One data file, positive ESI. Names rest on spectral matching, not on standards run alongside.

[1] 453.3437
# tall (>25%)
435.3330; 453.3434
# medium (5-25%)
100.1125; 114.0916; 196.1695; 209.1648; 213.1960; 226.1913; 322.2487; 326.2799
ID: Likely formula C24H44N4O4 ([M+H]+, ion C24H45N4O4+). Likely class: Lactams. RT = 4.6 min.
Ranked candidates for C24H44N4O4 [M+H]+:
O=C1CCCCCNC(=O)CCCCCNC(=O)CCCCC(=O)NCCCCCCN1 (in silico): 0.09
O=C1CCCCC(=O)NCCCCCCNC(=O)CCCCC(=O)NCCCCCCN1: 0.08
O=C1CCCCCNC(=O)CCCCCNC(=O)CCCCCNC(=O)CCCCCN1: 0.06
other: 0.77
Annotated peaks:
100.1125 = C6H14N+
114.0916 = C6H12NO+
196.1695 = C12H22NO+
209.1648 = C12H21N2O+
213.1960 = C12H25N2O+
226.1913 = C12H24N3O+
435.3330 = C24H43N4O3+ loss of H2O
453.3434 = precursor

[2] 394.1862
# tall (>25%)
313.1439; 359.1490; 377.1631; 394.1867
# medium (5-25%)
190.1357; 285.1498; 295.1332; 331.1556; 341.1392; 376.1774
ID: Likely formula C20H24O7 ([M+NH4]+, ion C20H28NO7+). RT = 4.6 min.
Annotated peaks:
285.1498 = C18H21O3+ loss of C2H7NO4
295.1332 = C19H19O3+ loss of CH9NO4
313.1439 = C19H21O4+ loss of CH7NO3
331.1556 = C19H23O5+ loss of CH5NO2
341.1392 = C20H21O5+ loss of 2 H2O + NH3
359.1490 = C20H23O6+ loss of H2O + NH3
376.1774 = C20H26NO6+ loss of H2O
394.1867 = precursor

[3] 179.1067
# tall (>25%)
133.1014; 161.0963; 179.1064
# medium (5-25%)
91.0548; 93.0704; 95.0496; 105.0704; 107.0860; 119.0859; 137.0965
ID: Ion formula C11H15O2+; adduct and structure open. RT = 4.5 min.
Annotated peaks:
91.0548 = C7H7+ loss of C4H8O2
93.0704 = C7H9+ loss of C4H6O2
95.0496 = C6H7O+ loss of C5H8O
105.0704 = C8H9+ loss of C3H6O2
107.0860 = C8H11+ loss of C3H4O2
119.0859 = C9H11+ loss of C2H4O2
137.0965 = C9H13O+ loss of C2H2O
161.0963 = C11H13O+ loss of H2O
179.1064 = precursor

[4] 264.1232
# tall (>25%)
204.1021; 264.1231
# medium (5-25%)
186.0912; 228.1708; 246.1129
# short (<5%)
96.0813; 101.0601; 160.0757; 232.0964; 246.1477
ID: Ion formula C14H18NO4+; adduct and structure open. RT = 5.2 min.
Annotated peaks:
186.0912 = C12H12NO+ loss of C2H6O3
204.1021 = C12H14NO2+ loss of C2H4O2
246.1129 = C14H16NO3+ loss of H2O
264.1231 = precursor

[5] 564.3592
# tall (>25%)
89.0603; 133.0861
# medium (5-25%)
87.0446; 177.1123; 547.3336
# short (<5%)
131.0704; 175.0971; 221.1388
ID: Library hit: dodecaethylene glycol; C24H50O13; [M+NH4]+; OCCOCCOCCOCCOCCOCCOCCOCCOCCOCCOCCOCCO. (Organooxygen compounds). RT = 4.4 min.
Annotated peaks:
87.0446 = C4H7O2+
89.0603 = C4H9O2+ from *CCOCCO
131.0704 = C6H11O3+
175.0971 = C8H15O4+
177.1123 = C8H17O4+ from *CCOCCOCCOCCO
221.1388 = C10H21O5+ from *CCOCCOCCOCCOCCO
547.3336 = C24H51O13+ loss of NH3

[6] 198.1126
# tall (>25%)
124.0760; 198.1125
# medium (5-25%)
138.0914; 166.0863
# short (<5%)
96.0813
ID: Likely formula C10H15NO3 ([M+H]+, ion C10H16NO3+). RT = 5.0 min.
Annotated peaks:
124.0760 = C7H10NO+ loss of C3H6O2
138.0914 = C8H12NO+ loss of C2H4O2
166.0863 = C9H12NO2+ loss of CH4O
198.1125 = precursor

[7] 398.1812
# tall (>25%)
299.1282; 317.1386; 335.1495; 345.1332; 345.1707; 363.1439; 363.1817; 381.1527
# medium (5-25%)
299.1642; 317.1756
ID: Likely formula C19H24O8 ([M+NH4]+, ion C19H28NO8+). RT = 4.9 min.
Annotated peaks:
299.1282 = C18H19O4+ loss of CH9NO4
317.1386 = C18H21O5+ loss of CH7NO3
335.1495 = C18H23O6+ loss of CH5NO2
345.1332 = C19H21O6+ loss of 2 H2O + NH3
363.1439 = C19H23O7+ loss of H2O + NH3

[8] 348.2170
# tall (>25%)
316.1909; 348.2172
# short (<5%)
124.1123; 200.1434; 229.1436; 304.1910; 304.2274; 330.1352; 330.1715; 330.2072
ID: Likely formula C20H29NO4 ([M+H]+, ion C20H30NO4+). RT = 4.8 min.
Annotated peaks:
124.1123 = C8H14N+
200.1434 = C14H18N+ loss of C6H12O4
229.1436 = C12H21O4+ loss of C8H9N
304.1910 = C18H26NO3+ loss of C2H4O
304.2274 = C19H30NO2+ loss of CO2
316.1909 = C19H26NO3+ loss of CH4O
330.2072 = C20H28NO3+ loss of H2O
348.2172 = precursor

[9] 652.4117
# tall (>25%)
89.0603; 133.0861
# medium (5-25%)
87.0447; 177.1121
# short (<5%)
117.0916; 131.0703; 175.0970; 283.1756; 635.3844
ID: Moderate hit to HO-PEG14-OH, OCCOCCOCCOCCOCCOCCOCCOCCOCCOCCOCCOCCOCCOCCO; C28H58O15 as [M+NH4]+. The formula is firmer than the structure. RT = 4.7 min.
Annotated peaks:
87.0447 = C4H7O2+
89.0603 = C4H9O2+
117.0916 = C6H13O2+
131.0703 = C6H11O3+
175.0970 = C8H15O4+
177.1121 = C8H17O4+

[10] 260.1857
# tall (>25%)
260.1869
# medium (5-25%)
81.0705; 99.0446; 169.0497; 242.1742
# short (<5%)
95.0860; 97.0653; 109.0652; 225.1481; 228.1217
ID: Ion formula C13H26NO4+; adduct and structure open. RT = 4.2 min.
Annotated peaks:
81.0705 = C6H9+ loss of C7H17NO4
95.0860 = C7H11+ loss of C6H15NO4
97.0653 = C6H9O+ loss of C7H17NO3
99.0446 = C5H7O2+ loss of C8H19NO2
109.0652 = C7H9O+ loss of C6H17NO3
260.1869 = precursor

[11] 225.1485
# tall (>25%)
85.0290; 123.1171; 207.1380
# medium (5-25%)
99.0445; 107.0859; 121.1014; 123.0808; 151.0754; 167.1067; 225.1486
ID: Likely formula C13H20O3 ([M+H]+, ion C13H21O3+). RT = 5.2 min.
Annotated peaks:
85.0290 = C4H5O2+ loss of C9H16O
99.0445 = C5H7O2+ loss of C8H14O
107.0859 = C8H11+ loss of C5H10O3
121.1014 = C9H13+ loss of C4H8O3
123.0808 = C8H11O+ loss of C5H10O2
123.1171 = C9H15+ loss of C4H6O3
151.0754 = C9H11O2+ loss of C4H10O
167.1067 = C10H15O2+ loss of C3H6O
207.1380 = C13H19O2+ loss of H2O
225.1486 = precursor

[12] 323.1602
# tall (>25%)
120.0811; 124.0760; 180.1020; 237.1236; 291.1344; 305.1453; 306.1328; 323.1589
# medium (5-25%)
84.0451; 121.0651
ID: Unknown. RT = 4.5 min

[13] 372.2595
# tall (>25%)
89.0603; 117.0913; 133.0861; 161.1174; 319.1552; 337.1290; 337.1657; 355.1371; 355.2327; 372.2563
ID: Likely formula C16H34O8 ([M+NH4]+, ion C16H38NO8+). Likely class: Organooxygen compounds. RT = 4.5 min.
Ranked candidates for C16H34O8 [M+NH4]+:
CCOCCOCCOCCOCCOCCOCCOCCO: 0.44
other: 0.56
Annotated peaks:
89.0603 = C4H9O2+
117.0913 = C6H13O2+
161.1174 = C8H17O3+
355.2327 = C16H35O8+ loss of NH3
372.2563 = precursor

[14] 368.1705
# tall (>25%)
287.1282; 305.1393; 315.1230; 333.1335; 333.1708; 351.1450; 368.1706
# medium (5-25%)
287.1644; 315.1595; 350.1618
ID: Ion formula C18H26NO7+; adduct and structure open. RT = 4.5 min.
Annotated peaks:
287.1282 = C17H19O4+ loss of CH7NO3
305.1393 = C17H21O5+ loss of CH5NO2
315.1230 = C18H19O5+ loss of 2 H2O + NH3
333.1335 = C18H21O6+ loss of H2O + NH3
350.1618 = C18H24NO6+ loss of H2O
351.1450 = C18H23O7+ loss of NH3
368.1706 = precursor

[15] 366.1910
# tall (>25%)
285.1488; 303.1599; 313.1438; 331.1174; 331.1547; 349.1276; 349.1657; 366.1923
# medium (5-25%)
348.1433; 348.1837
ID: Ion formula C19H28NO6+; adduct and structure open. RT = 5.4 min.
Annotated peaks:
285.1488 = C18H21O3+ loss of CH7NO3
303.1599 = C18H23O4+ loss of CH5NO2
313.1438 = C19H21O4+ loss of 2 H2O + NH3
331.1547 = C19H23O5+ loss of H2O + NH3
349.1657 = C19H25O6+ loss of NH3
366.1923 = precursor

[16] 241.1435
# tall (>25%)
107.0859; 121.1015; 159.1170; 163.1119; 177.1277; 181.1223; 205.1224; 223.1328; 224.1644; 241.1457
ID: Likely formula C13H20O4 ([M+H]+, ion C13H21O4+). RT = 5.0 min.
Annotated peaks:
107.0859 = C8H11+ loss of C5H10O4
121.1015 = C9H13+ loss of C4H8O4
159.1170 = C12H15+ loss of CH6O4
163.1119 = C11H15O+ loss of C2H6O3
177.1277 = C12H17O+ loss of CH2O2 + H2O
181.1223 = C11H17O2+ loss of C2H4O2
205.1224 = C13H17O2+ loss of 2 H2O
223.1328 = C13H19O3+ loss of H2O
241.1457 = precursor

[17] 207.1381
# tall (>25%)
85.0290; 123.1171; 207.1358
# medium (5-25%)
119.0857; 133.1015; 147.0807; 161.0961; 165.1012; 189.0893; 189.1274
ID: Ion formula C13H19O2+; adduct and structure open. RT = 5.2 min.
Annotated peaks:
85.0290 = C4H5O2+ loss of C9H14
119.0857 = C9H11+ loss of C4H8O2
123.1171 = C9H15+ loss of C4H4O2
147.0807 = C10H11O+ loss of C3H8O
161.0961 = C11H13O+ loss of C2H6O
189.1274 = C13H17O+ loss of H2O

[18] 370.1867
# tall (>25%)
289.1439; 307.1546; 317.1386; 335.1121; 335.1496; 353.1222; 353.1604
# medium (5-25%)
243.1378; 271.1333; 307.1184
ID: No confident match or formula. RT = 4.7 min

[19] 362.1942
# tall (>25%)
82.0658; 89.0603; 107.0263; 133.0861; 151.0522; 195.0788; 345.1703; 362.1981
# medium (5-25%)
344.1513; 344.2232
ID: Ion formula C14H33ClNO7+; adduct and structure open. Likely class: Organooxygen compounds. RT = 4.8 min.
Annotated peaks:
89.0603 = C4H9O2+
107.0263 = C4H8ClO+
151.0522 = C6H12ClO2+
195.0788 = C8H16ClO3+ loss of C6H17NO4
362.1981 = precursor

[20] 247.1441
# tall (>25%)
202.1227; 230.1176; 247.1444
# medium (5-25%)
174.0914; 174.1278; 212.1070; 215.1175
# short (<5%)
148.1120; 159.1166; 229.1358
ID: Ion formula C14H19N2O2+; adduct and structure open. RT = 4.9 min.
Annotated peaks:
159.1166 = C12H15+ loss of C2H4N2O2
174.0914 = C11H12NO+ loss of C3H7NO
174.1278 = C12H16N+ loss of C2H3NO2
202.1227 = C13H16NO+ loss of CH3NO
212.1070 = C14H14NO+ loss of H2O + NH3
230.1176 = C14H16NO2+ loss of NH3
247.1444 = precursor

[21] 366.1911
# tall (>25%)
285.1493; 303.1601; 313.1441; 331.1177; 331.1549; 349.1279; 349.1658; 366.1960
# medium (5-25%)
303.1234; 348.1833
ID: Not annotated. RT = 5.5 min

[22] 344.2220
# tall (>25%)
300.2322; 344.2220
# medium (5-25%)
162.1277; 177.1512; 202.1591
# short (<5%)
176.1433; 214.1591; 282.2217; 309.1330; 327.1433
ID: Ion formula C21H30NO3+; adduct and structure open. Likely class: Pyridines and derivatives. RT = 5.2 min.
Ranked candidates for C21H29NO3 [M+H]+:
CCc1cc(CCC2(C3CCCC3)CC(=O)CC(=O)O2)cc(CC)n1: 0.30
other: 0.70
Annotated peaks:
162.1277 = C11H16N+ loss of C10H14O3
176.1433 = C12H18N+ loss of C9H12O3
177.1512 = C12H19N+•
202.1591 = C14H20N+ loss of C7H10O3
214.1591 = C15H20N+ loss of C6H10O3
282.2217 = C20H28N+ loss of CH2O3
300.2322 = C20H30NO+ loss of CO2
344.2220 = precursor

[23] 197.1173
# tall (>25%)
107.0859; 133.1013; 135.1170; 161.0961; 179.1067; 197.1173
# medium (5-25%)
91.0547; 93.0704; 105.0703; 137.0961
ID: Neutral formula C11H16O3 ([M+H]+); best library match Loliolide, SMILES CC1(C)CC(O)CC2(C)OC(=O)C=C12. No standard was run, so an isomer is possible. (Benzofurans). RT = 5.0 min.
Annotated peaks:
91.0547 = C7H7+ loss of C4H10O3
93.0704 = C7H9+ loss of C4H8O3
105.0703 = C8H9+ loss of C3H8O3
107.0859 = C8H11+ loss of C3H6O3
135.1170 = C10H15+ loss of CH2O3
137.0961 = C9H13O+ loss of C2H4O2
161.0961 = C11H13O+ loss of 2 H2O
179.1067 = C11H15O2+ loss of H2O
197.1173 = precursor

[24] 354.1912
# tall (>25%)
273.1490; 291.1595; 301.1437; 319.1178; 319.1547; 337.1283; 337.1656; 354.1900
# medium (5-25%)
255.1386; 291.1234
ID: Ion formula C18H28NO6+; adduct and structure open. RT = 5.2 min.
Annotated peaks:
255.1386 = C17H19O2+ loss of CH9NO4
273.1490 = C17H21O3+ loss of CH7NO3
291.1234 = C16H19O5+ loss of C2H9NO
291.1595 = C17H23O4+ loss of CH5NO2
301.1437 = C18H21O4+ loss of 2 H2O + NH3
319.1547 = C18H23O5+ loss of H2O + NH3
337.1656 = C18H25O6+ loss of NH3
354.1900 = precursor

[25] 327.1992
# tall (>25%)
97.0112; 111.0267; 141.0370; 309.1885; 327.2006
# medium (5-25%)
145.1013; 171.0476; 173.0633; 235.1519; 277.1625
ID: Ion formula C18H31O3S+; adduct and structure open. RT = 5.3 min.
Annotated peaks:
97.0112 = C5H5S+
111.0267 = C6H7S+
141.0370 = C7H9OS+ loss of C11H22O2
145.1013 = C11H13+ loss of C7H18O3S
171.0476 = C8H11O2S+ loss of C10H20O
173.0633 = C8H13O2S+ loss of C10H18O
235.1519 = C15H23S+ loss of C3H8O3
277.1625 = C17H25OS+ loss of CH6O2
309.1885 = C18H29O2S+ loss of H2O
327.2006 = precursor

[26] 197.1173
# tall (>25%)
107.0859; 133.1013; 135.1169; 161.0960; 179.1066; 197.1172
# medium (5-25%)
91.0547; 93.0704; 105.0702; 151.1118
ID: Level 2: Loliolide | C11H16O3 | [M+H]+ | CC1(C)CC(O)CC2(C)OC(=O)C=C12. Class: Organoheterocyclic compounds / Benzofurans. RT = 4.6 min.
Annotated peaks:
91.0547 = C7H7+ loss of C4H10O3
93.0704 = C7H9+ loss of C4H8O3
105.0702 = C8H9+ loss of C3H8O3
107.0859 = C8H11+ loss of C3H6O3
135.1169 = C10H15+ loss of CH2O3
151.1118 = C10H15O+ loss of CH2O2
161.0960 = C11H13O+ loss of 2 H2O
179.1066 = C11H15O2+ loss of H2O
197.1172 = precursor

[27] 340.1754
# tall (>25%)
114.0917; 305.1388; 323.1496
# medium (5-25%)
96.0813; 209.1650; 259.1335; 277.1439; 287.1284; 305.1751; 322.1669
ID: Ion formula C17H26NO6+; adduct and structure open. RT = 5.2 min.
Annotated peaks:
96.0813 = C6H10N+
114.0917 = C6H12NO+
259.1335 = C16H19O3+ loss of CH7NO3
277.1439 = C16H21O4+ loss of CH5NO2
287.1284 = C17H19O4+ loss of 2 H2O + NH3
305.1388 = C17H21O5+ loss of H2O + NH3
322.1669 = C17H24NO5+ loss of H2O
323.1496 = C17H23O6+ loss of NH3

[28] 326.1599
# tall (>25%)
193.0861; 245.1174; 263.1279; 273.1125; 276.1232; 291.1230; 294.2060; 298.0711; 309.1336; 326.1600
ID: Ion formula C16H24NO6+; adduct and structure open. RT = 5.1 min.
Annotated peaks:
193.0861 = C11H13O3+ loss of C5H11NO3
245.1174 = C15H17O3+ loss of CH7NO3
263.1279 = C15H19O4+ loss of CH5NO2
273.1125 = C16H17O4+ loss of 2 H2O + NH3
276.1232 = C15H18NO4+ loss of CH6O2
291.1230 = C16H19O5+ loss of H2O + NH3
309.1336 = C16H21O6+ loss of NH3
326.1600 = precursor

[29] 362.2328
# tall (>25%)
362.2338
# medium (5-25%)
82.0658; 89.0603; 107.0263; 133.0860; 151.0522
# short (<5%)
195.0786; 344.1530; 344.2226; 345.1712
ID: Ion formula C21H32NO4+; adduct and structure open. RT = 4.8 min.
Annotated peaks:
82.0658 = C5H8N+
344.2226 = C21H30NO3+ loss of H2O
362.2338 = precursor

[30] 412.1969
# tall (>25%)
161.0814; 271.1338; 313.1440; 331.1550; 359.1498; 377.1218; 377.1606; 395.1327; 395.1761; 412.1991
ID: Likely formula C20H26O8 ([M+NH4]+, ion C20H30NO8+). RT = 4.7 min.
Annotated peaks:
161.0814 = C7H13O4+
271.1338 = C17H19O3+ loss of C3H11NO5
313.1440 = C19H21O4+ loss of CH9NO4
331.1550 = C19H23O5+ loss of CH7NO3
359.1498 = C20H23O6+ loss of 2 H2O + NH3
377.1606 = C20H25O7+ loss of H2O + NH3
412.1991 = precursor

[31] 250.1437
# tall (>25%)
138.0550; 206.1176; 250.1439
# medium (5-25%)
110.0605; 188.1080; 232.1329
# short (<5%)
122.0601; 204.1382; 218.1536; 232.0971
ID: Ion formula C14H20NO3+; adduct and structure open. RT = 4.8 min.
Annotated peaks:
110.0605 = C6H8NO+ loss of C8H12O2
138.0550 = C7H8NO2+ loss of C7H12O
188.1080 = C12H14NO+ loss of C2H6O2
204.1382 = C13H18NO+ loss of CH2O2
206.1176 = C12H16NO2+ loss of C2H4O
250.1439 = precursor

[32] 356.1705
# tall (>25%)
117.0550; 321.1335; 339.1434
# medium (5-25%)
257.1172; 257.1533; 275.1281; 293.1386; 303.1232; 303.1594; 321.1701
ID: Likely formula C17H22O7 ([M+NH4]+, ion C17H26NO7+). RT = 4.8 min.
Annotated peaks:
117.0550 = C5H9O3+
257.1172 = C16H17O3+ loss of CH9NO4
275.1281 = C16H19O4+ loss of CH7NO3
293.1386 = C16H21O5+ loss of CH5NO2
303.1232 = C17H19O5+ loss of 2 H2O + NH3
321.1335 = C17H21O6+ loss of H2O + NH3

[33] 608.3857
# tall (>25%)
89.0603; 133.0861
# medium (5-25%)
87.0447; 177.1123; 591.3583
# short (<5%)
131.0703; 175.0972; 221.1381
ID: C26H54O14, [M+NH4]+: HO-PEG13-OH or an isomer (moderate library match). OCCOCCOCCOCCOCCOCCOCCOCCOCCOCCOCCOCCOCCO. RT = 4.5 min.
Annotated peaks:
87.0447 = C4H7O2+
89.0603 = C4H9O2+
177.1123 = C8H17O4+

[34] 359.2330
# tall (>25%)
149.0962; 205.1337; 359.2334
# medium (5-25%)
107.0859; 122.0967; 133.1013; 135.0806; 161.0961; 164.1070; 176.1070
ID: Ion formula C21H31N2O3+; adduct and structure open. RT = 5.4 min.
Annotated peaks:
107.0859 = C8H11+
122.0967 = C8H12N+
135.0806 = C9H11O+
149.0962 = C10H13O+
161.0961 = C11H13O+ loss of C10H18N2O2
164.1070 = C10H14NO+ loss of C11H17NO2
176.1070 = C11H14NO+ loss of C10H17NO2
205.1337 = C12H17N2O+ loss of C9H14O2
359.2334 = precursor

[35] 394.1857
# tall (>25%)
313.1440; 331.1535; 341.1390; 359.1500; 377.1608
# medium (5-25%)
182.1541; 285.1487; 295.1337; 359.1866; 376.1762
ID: Ion formula C20H28NO7+; adduct and structure open. RT = 5.0 min.
Annotated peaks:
182.1541 = C11H20NO+
285.1487 = C18H21O3+ loss of C2H7NO4
295.1337 = C19H19O3+ loss of CH9NO4
313.1440 = C19H21O4+ loss of CH7NO3
341.1390 = C20H21O5+ loss of 2 H2O + NH3
359.1500 = C20H23O6+ loss of H2O + NH3
376.1762 = C20H26NO6+ loss of H2O
377.1608 = C20H25O7+ loss of NH3

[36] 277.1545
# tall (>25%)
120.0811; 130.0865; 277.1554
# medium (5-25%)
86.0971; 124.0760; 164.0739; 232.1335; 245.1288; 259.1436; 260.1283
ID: Likely formula C15H20N2O3 ([M+H]+, ion C15H21N2O3+). RT = 4.2 min.
Annotated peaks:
86.0971 = C5H12N+ loss of C10H9NO3
120.0811 = C8H10N+ loss of C7H11NO3
124.0760 = C7H10NO+ loss of C8H11NO2
130.0865 = C6H12NO2+ loss of C9H9NO
232.1335 = C14H18NO2+ loss of CH3NO
245.1288 = C14H17N2O2+ loss of CH4O
260.1283 = C15H18NO3+ loss of NH3
277.1554 = precursor

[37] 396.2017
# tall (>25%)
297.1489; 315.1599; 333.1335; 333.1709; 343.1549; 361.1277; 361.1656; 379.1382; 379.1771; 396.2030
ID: Likely formula C20H26O7 ([M+NH4]+, ion C20H30NO7+). RT = 5.2 min.
Annotated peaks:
297.1489 = C19H21O3+ loss of CH9NO4
315.1599 = C19H23O4+ loss of CH7NO3
333.1335 = C18H21O6+ loss of C2H9NO
333.1709 = C19H25O5+ loss of CH5NO2
343.1549 = C20H23O5+ loss of 2 H2O + NH3
361.1656 = C20H25O6+ loss of H2O + NH3
379.1771 = C20H27O7+ loss of NH3
396.2030 = precursor

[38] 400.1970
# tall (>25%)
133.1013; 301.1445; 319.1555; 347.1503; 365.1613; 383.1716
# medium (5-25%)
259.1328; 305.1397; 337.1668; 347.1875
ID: Likely formula C19H26O8 ([M+NH4]+, ion C19H30NO8+). RT = 5.4 min.
Annotated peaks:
259.1328 = C16H19O3+ loss of C3H11NO5
301.1445 = C18H21O4+ loss of CH9NO4
305.1397 = C17H21O5+ loss of C2H9NO3
319.1555 = C18H23O5+ loss of CH7NO3
337.1668 = C18H25O6+ loss of CH5NO2
347.1503 = C19H23O6+ loss of 2 H2O + NH3
365.1613 = C19H25O7+ loss of H2O + NH3
383.1716 = C19H27O8+ loss of NH3

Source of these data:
Source given for the study: environmental samples
Instrument: Q Exactive
Preparation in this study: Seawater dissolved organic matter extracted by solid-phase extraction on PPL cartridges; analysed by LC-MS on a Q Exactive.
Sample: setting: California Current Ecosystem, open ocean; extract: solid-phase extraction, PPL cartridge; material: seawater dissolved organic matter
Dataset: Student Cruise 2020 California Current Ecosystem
